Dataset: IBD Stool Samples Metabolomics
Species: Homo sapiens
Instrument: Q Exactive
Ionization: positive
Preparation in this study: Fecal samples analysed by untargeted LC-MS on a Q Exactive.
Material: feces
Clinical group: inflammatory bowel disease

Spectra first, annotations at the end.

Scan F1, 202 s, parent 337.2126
55.055 437 C4H7+
55.936 70
63.971 55
74.017 65
76.972 66
83.086 593 C6H11+
91.890 74
92.991 64
108.847 65
122.097 478 C8H12N+
126.092 679 C7H12NO+
127.095 166
134.097 88 C9H12N+
138.092 103 C8H12NO+
152.107 297 C9H14NO+
165.163 90 C12H21+
176.107 101 C11H14NO+
180.102 151 C10H14NO2+
182.118 752 C10H16NO2+
183.122 122
194.118 999 C11H16NO2+
197.938 66
210.113 125 C11H16NO3+
211.117 179
212.129 637 C11H18NO3+
244.064 68
259.181 96 C16H23N2O+ (C2H6O3 lost)
277.192 83 C16H25N2O2+ (C2H4O2 lost)
311.186 75
317.151 156
319.202 231 C18H27N2O3+ (H2O lost)
326.157 517
326.659 343
337.214 133 C18H29N2O4+ precursor
Scan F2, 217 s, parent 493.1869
54.043 26
55.055 31 C4H7+
63.055 29
64.986 37 HO4+
71.941 37
91.888 96
93.020 39
101.071 535 C4H9N2O+
102.055 249 C4H8NO2+
173.813 45
174.912 33
180.103 44 C10H14NO2+
188.969 36
220.935 40
240.738 40
283.119 650
284.123 110
299.115 136
301.731 46
311.150 683
312.155 143
313.167 152
317.039 38
365.091 54 C15H17N4O5S+
377.128 103 C17H21N4O4S+
392.140 48 C17H22N5O4S+
393.123 317 C17H21N4O5S+
396.327 52
414.336 329
415.341 98
435.182 157 C19H27N6O4S+ (C2H2O2 lost)
445.166 65 C20H25N6O4S+ (CH4O2 lost)
493.187 999 C21H29N6O6S+ precursor
Scan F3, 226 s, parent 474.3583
55.948 36
60.027 39
91.888 110
93.122 42
105.070 46 C8H9+
114.092 789 C6H12NO+
115.095 61
127.994 55
147.117 57 C11H15+
151.955 46
161.133 554 C12H17+
179.107 79 C11H15O2+
180.102 101 C10H14NO2+
186.149 84 C10H20NO2+
193.148 52
226.129 49
227.154 66
246.103 44
253.195 131 C19H25+
271.206 120 C19H27O+
273.838 50
280.314 51
289.079 50
289.216 999 C19H29O2+
290.220 295
408.793 61
474.358 97 C29H48NO4+ precursor

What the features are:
F1 (337.2126): Ion C18H29N2O4+, likely [M+H]+ of C18H28N2O4; structure open.
F2 (493.1869): Ion C21H29N6O6S+, likely [M+H]+ of C21H28N6O6S; structure open.
F3 (474.3583): Ion formula C29H48NO4+; adduct and structure open. Likely class: Steroids and steroid derivatives. Estimated probability 0.99.
